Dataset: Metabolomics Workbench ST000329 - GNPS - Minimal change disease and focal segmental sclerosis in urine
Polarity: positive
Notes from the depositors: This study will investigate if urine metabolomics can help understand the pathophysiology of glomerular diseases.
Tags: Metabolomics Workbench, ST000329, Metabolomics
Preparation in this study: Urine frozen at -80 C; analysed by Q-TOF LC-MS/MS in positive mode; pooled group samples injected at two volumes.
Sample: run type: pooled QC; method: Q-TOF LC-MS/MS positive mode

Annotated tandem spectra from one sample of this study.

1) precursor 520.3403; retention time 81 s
520.334 ... 14.2 = precursor / 502.331 ... 5.0 / 184.072 ... 100.0 = C5H15NO4P+ / 104.107 ... 33.3 = C5H14NO+ / 86.095 ... 8.3
ID: Fragments are those of a lysophosphatidylcholine. Mass fits LPC 18:2, C26H50NO7P, as [M+H]+.

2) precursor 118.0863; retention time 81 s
109.104 ... 5.2 / 96.934 ... 4.9 / 75.058 ... 5.3 / 61.911 ... 7.9 / 58.066 ... 100.0 = C3H8N+ loss of C2H4O2 / 57.966 ... 5.3
ID: The ion is C5H12NO2+. May be an in-source fragment. Confidence 1.00.

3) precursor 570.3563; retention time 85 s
570.350 ... 27.5 = precursor / 552.334 ... 9.0 / 520.705 ... 4.0 / 265.145 ... 15.7 = C18H19NO+• / 195.118 ... 5.6 / 184.988 ... 5.7 / 184.073 ... 90.8 = C5H15NO4P+ / 139.010 ... 4.1 / 104.105 ... 100.0 / 86.098 ... 7.2
ID: lysophosphatidylcholine; LPC 22:5; C30H52NO7P; [M+H]+.

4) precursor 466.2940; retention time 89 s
325.377 ... 6.0 / 325.270 ... 100.0 / 294.276 ... 16.7 / 140.077 ... 5.9 / 125.096 ... 6.3 = C8H13O+ / 97.103 ... 6.5 / 95.083 ... 6.5 / 83.084 ... 7.6 = C6H11+ / 81.070 ... 8.9 = C6H9+ / 69.068 ... 9.7 / 62.061 ... 7.7 / 58.069 ... 7.2 / 44.049 ... 66.6 = C2H6N+ / 43.057 ... 8.4
ID: Lipid: LPE 17:1 (C22H44NO7P, [M+H]+).

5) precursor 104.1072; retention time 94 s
60.080 ... 100.0 = C3H10N+ loss of C2H4O / 58.066 ... 48.8 = C3H8N+ loss of C2H6O / 45.056 ... 33.3 / 45.035 ... 39.1 / 44.050 ... 34.0
ID: Best ion formula, uncertain: C5H14NO+. May be an in-source fragment. Confidence 0.78.

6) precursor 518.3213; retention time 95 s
518.325 ... 10.8 = precursor / 459.246 ... 100.0 = C21H41NaO7P+ loss of C3H9N / 313.276 ... 10.8 = C22H35N+• / 146.979 ... 12.1 / 104.106 ... 82.4 = C5H14NO+ / 86.097 ... 21.3 = C5H12N+
ID: Lipid LPC 16:0 (C24H50NO7P, [M+Na]+), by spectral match.

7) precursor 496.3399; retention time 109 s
496.342 ... 16.6 = precursor / 478.328 ... 5.6 = C24H49NO6P+ loss of H2O / 184.073 ... 100.0 = C5H15NO4P+ / 104.106 ... 66.7 = C5H14NO+ / 86.097 ... 6.2 = C5H12N+
ID: Fragments are those of a lysophosphatidylcholine. Mass fits LPC 16:0, C24H50NO7P, as [M+H]+.

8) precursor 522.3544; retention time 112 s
522.351 ... 19.2 = precursor / 504.343 ... 9.6 = C26H51NO6P+ loss of H2O / 258.105 ... 4.1 / 184.073 ... 100.0 = C5H15NO4P+ / 104.106 ... 87.8 = C5H14NO+ / 86.095 ... 12.5
ID: lysophosphatidylcholine; LPC 18:1; C26H52NO7P; [M+H]+. Double-bond position and branching are not determined.

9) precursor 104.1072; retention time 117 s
60.082 ... 81.2 / 60.049 ... 5.2 / 59.071 ... 11.0 / 58.066 ... 100.0 = C3H8N+ dimethyliminium / 45.056 ... 50.1 / 45.033 ... 67.9 = C2H5O+ loss of C3H9N / 44.052 ... 17.6
ID: Putatively Choline (C5H14NO, [M]+): C[N+](C)(C)CCO

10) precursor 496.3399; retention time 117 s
478.322 ... 9.8 / 313.277 ... 4.2 / 258.107 ... 6.3 / 184.072 ... 100.0 = C5H15NO4P+ / 166.070 ... 4.2 / 136.058 ... 6.8 / 125.002 ... 14.5 / 104.107 ... 51.4 = C5H14NO+ / 98.981 ... 4.6 / 86.095 ... 24.2 = C5H12N+ / 60.083 ... 10.6
ID: Level 3: LPC 16:0 | C24H50NO7P | [M+H]+.

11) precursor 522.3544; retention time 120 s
522.358 ... 40.7 = precursor / 504.349 ... 12.0 / 339.296 ... 4.3 / 258.102 ... 6.6 / 184.140 ... 6.3 / 184.073 ... 100.0 = C5H15NO4P+ / 104.112 ... 42.6 / 86.097 ... 7.8 = C5H12N+
ID: The ion is C26H53NO7P+. Likely class: Glycerophospholipids. Confidence 0.99.

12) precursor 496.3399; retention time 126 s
496.346 ... 29.5 / 478.326 ... 22.6 = C24H49NO6P+ loss of H2O / 462.470 ... 6.2 / 459.131 ... 6.1 / 455.246 ... 5.5 / 245.889 ... 5.4 / 213.996 ... 6.8 / 184.883 ... 9.6 / 184.115 ... 13.1 / 184.072 ... 80.0 = C5H15NO4P+ / 177.108 ... 5.1 / 125.006 ... 5.0 / 104.134 ... 12.7 / 104.106 ... 100.0 = C5H14NO+
ID: Level 3: LPC 16:0 | C24H50NO7P | [M+H]+.

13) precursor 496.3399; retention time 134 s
496.335 ... 6.1 = precursor / 382.786 ... 8.8 / 382.750 ... 4.4 / 313.804 ... 10.1 / 313.269 ... 22.4 / 258.098 ... 6.0 / 249.000 ... 4.2 / 189.052 ... 4.6 = C4H14O6P+ / 184.072 ... 100.0 = C5H15NO4P+ / 136.053 ... 5.2 / 133.082 ... 8.9 / 113.135 ... 9.8 / 104.105 ... 25.1 / 57.074 ... 23.3
ID: The ion is C24H51NO7P+. Confidence 1.00.

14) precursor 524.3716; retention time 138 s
524.365 ... 6.9 = precursor / 506.358 ... 11.9 = C26H53NO6P+ loss of H2O / 341.310 ... 6.1 / 184.073 ... 100.0 = C5H15NO4P+ / 104.105 ... 28.7 / 60.080 ... 8.5 = C3H10N+
ID: [M+H]+ of LPC 18:0, C26H54NO7P (rule-based lipid annotation).

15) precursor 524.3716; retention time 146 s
524.375 ... 14.1 = precursor / 506.361 ... 9.7 / 341.307 ... 4.2 / 184.072 ... 100.0 = C5H15NO4P+ / 104.106 ... 54.7 = C5H14NO+
ID: lysophosphatidylcholine; LPC 18:0; C26H54NO7P; [M+H]+.

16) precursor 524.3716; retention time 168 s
524.374 ... 22.0 = precursor / 506.363 ... 37.1 / 409.131 ... 6.1 / 401.241 ... 19.2 / 301.377 ... 4.6 / 260.753 ... 5.6 / 187.035 ... 17.0 = C4H12O6P+ / 185.090 ... 5.4 / 184.202 ... 4.6 / 184.072 ... 100.0 = C5H15NO4P+ / 155.107 ... 7.9 / 129.089 ... 4.9 / 104.107 ... 91.2 = C5H14NO+ / 97.065 ... 10.3
ID: Lipid: LPC 18:0 (C26H54NO7P, [M+H]+).

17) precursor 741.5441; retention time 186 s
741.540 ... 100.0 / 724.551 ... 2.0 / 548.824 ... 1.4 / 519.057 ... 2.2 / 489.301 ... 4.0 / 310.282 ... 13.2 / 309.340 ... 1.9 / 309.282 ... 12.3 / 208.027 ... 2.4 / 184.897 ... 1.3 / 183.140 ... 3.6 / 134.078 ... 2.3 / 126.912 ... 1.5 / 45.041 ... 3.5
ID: Not annotated.

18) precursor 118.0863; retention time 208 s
108.886 ... 6.5 / 101.998 ... 5.3 / 95.026 ... 4.3 / 59.072 ... 12.9 / 58.066 ... 100.0 = C3H8N+ loss of C2H4O2 / 44.946 ... 4.3
ID: The ion is C5H12NO2+. Confidence 0.99.

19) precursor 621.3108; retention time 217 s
621.310 ... 89.8 = precursor / 565.248 ... 19.4 = C29H43O7P2+ loss of C4H8 / 509.185 ... 100.0 = C25H35O7P2+ / 453.121 ... 32.9 = C21H27O7P2+ / 433.154 ... 11.5 / 397.057 ... 5.7 = C17H19O7P2+ / 335.177 ... 21.5 / 279.115 ... 27.4 / 271.205 ... 17.9 = C19H27O+ / 223.052 ... 26.5 = C11H12O3P+ / 215.141 ... 10.3 = C15H19O+ / 213.162 ... 4.4 = C16H21+ / 159.078 ... 4.7 / 57.071 ... 13.2
ID: Likely formula C33H50O7P2 ([M+H]+, ion C33H51O7P2+). Confidence 0.96.
Ranked candidates for C33H50O7P2 [M+H]+: 0.30 CC(C)(C)c1ccc(OP2OCC3(CO2)COP(=O)(Oc2ccc(C(C)(C)C)cc2C(C)(C)C)OC3)c(C(C)(C)C)c1; 0.04 CC(C)(C)c1ccc(OP2(=O)OCC3(CO2)COP(=O)(c2ccc(C(C)(C)C)cc2C(C)(C)C)OC3)c(C(C)(C)C)c1 (in silico); 0.66 not listed

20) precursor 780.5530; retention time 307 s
780.551 ... 100.0 = precursor / 722.481 ... 2.9 / 721.477 ... 39.8 = C39H71NaO8P+ loss of C3H9N / 598.488 ... 2.6 = C33H70NNaO4P+ / 597.479 ... 21.4 / 575.505 ... 4.5 = C40H65NO+• / 184.069 ... 1.7 / 147.024 ... 1.7 / 146.979 ... 12.0 / 86.096 ... 4.5 = C5H12N+
ID: Likely formula C42H80NO8P ([M+Na]+, ion C42H80NNaO8P+). Confidence 0.95.

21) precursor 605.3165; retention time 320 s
605.315 ... 57.6 = precursor / 493.192 ... 6.3 / 343.088 ... 7.2 / 335.178 ... 35.8 / 297.127 ... 12.5 = C22H17O+ / 279.115 ... 100.0 / 271.205 ... 38.2 = C19H27O+ / 241.062 ... 8.1 / 223.051 ... 24.1 = C11H12O3P+ / 215.143 ... 16.7 = C15H19O+ / 213.165 ... 7.5 / 193.039 ... 7.3 / 147.115 ... 6.8 / 57.070 ... 18.3
ID: Formula C33H50O6P2, ion [M+H]+. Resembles Bis (2,4-di-tert-butylphenyl) pentaerythritol diphosphite (CC(C)(C)c1ccc(OP2OCC3(CO2)COP(Oc2ccc(C(C)(C)C)cc2C(C)(C)C)OC3)c(C(C)(C)C)c1) but not peak for peak; possibly an isomer.

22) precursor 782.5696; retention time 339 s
782.566 ... 100.0 = precursor / 723.707 ... 2.6 / 723.490 ... 42.7 = C39H73NaO8P+ loss of C3H9N / 600.497 ... 2.9 / 599.503 ... 25.6 = C39H67O4+ / 577.524 ... 4.6 / 184.074 ... 15.1 = C12H10NO+ / 146.980 ... 14.0 = C2H5NaO4P+ / 86.093 ... 6.4 / 85.103 ... 2.0
ID: Lipid PC 34:1 (C42H82NO8P, [M+Na]+); chains and positions are not fixed. Confidence 0.92.

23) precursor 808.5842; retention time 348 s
808.585 ... 100.0 = precursor / 750.520 ... 3.2 / 749.508 ... 34.8 = C41H75NaO8P+ loss of C3H9N / 626.509 ... 1.7 / 625.512 ... 10.6 / 603.525 ... 4.2 / 184.070 ... 2.7 / 146.982 ... 7.2 = C2H5NaO4P+ / 86.098 ... 4.0
ID: Level 3: C44H84NO8P | [M+Na]+ | PC 36:2 or isomer. Sum composition; the individual chains are not resolved.

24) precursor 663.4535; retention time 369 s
607.391 ... 59.4 = C38H56O4P+ loss of C4H8 / 551.324 ... 100.0 = C34H48O4P+ / 496.262 ... 6.2 / 495.265 ... 62.1 = C30H40O4P+ / 439.199 ... 6.6
ID: C42H63O4P, seen as [M+H]+. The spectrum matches Tris(2,4-di-tert-butylphenyl)phosphate, CC(C)(C)c1ccc(OP(=O)(Oc2ccc(C(C)(C)C)cc2C(C)(C)C)Oc2ccc(C(C)(C)C)cc2C(C)(C)C)c(C(C)(C)C)c1 (MSI level 2).

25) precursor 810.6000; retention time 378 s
810.598 ... 71.1 = precursor / 751.522 ... 20.7 = C41H77NaO8P+ loss of C3H9N / 627.534 ... 9.9 = C41H71O4+ / 184.072 ... 100.0 / 86.097 ... 4.1 = C5H12N+
ID: The ion is C44H86NNaO8P+. Confidence 0.95.

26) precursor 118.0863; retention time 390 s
60.009 ... 12.5 / 59.072 ... 50.4 / 58.065 ... 100.0 = C3H8N+ loss of C2H4O2 / 48.985 ... 6.8
ID: The ion is C5H12NO2+. Likely class: Carboxylic acids and derivatives. Confidence 1.00.

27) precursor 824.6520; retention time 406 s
824.646 ... 49.8 = precursor / 354.226 ... 5.4 / 184.074 ... 100.0 = C12H10NO+
ID: Likely formula C48H90NO7P ([M+H]+, ion C48H91NO7P+). Confidence 1.00.

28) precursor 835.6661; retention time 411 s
835.662 ... 100.0 = precursor / 777.589 ... 2.3 / 776.590 ... 45.8 = C44H84NNaO6P+ loss of C3H9N / 652.595 ... 15.4 / 184.114 ... 1.9 / 184.070 ... 6.1 / 139.010 ... 3.8 = C3H4N2NaO3+ / 86.096 ... 7.1 = C5H12N+
ID: Lipid SM 42:2;O2 (C47H93N2O6P, [M+Na]+); chains and positions are not fixed. Confidence 0.94.

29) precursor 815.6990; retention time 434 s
815.700 ... 14.7 = precursor / 797.664 ... 5.2 / 185.074 ... 14.7 / 184.074 ... 100.0 = C12H10NO+ / 104.105 ... 4.7
ID: Level 3: SM 42:1;O2 | C47H95N2O6P | [M+H]+.

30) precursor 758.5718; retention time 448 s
758.579 ... 55.1 / 740.314 ... 11.7 / 652.498 ... 9.5 / 538.098 ... 9.0 / 501.342 ... 9.3 / 483.362 ... 9.4 / 441.402 ... 9.1 / 395.392 ... 9.3 / 369.241 ... 10.3 = C24H33O3+ / 284.292 ... 19.2 / 282.052 ... 27.3 = C12H13NO5P+ / 269.868 ... 9.2 / 184.150 ... 9.1 / 184.073 ... 100.0 = C5H15NO4P+
ID: phosphatidylcholine; PC 34:2; C42H80NO8P; [M+H]+.

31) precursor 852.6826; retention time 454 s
852.691 ... 100.0 / 660.253 ... 6.2 / 587.457 ... 6.2 / 512.441 ... 6.7 / 435.412 ... 6.9 / 257.102 ... 6.4 / 185.151 ... 24.5 / 184.195 ... 7.2 / 184.138 ... 8.5 / 184.073 ... 92.4 = C5H15NO4P+ / 143.130 ... 7.7 / 135.918 ... 6.7 / 56.912 ... 6.9 / 43.938 ... 12.1
ID: ether phosphatidylcholine; PC O-42:4; C50H94NO7P; [M+H]+.

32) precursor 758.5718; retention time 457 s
758.565 ... 69.2 = precursor / 700.669 ... 23.1 / 683.719 ... 9.8 / 606.359 ... 15.4 / 454.824 ... 17.7 / 415.314 ... 14.9 / 411.882 ... 12.0 / 379.430 ... 12.7 = C27H55+ / 379.338 ... 16.5 / 339.281 ... 14.2 / 267.022 ... 24.0 / 218.922 ... 21.5 / 184.073 ... 100.0 = C5H15NO4P+ / 109.092 ... 25.8
ID: phosphatidylcholine; PC 34:2; C42H80NO8P; [M+H]+.

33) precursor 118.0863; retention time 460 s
91.037 ... 6.0 / 59.072 ... 32.1 / 58.064 ... 100.0 = C3H8N+ loss of C2H4O2
ID: The ion is C5H12NO2+. Confidence 1.00.
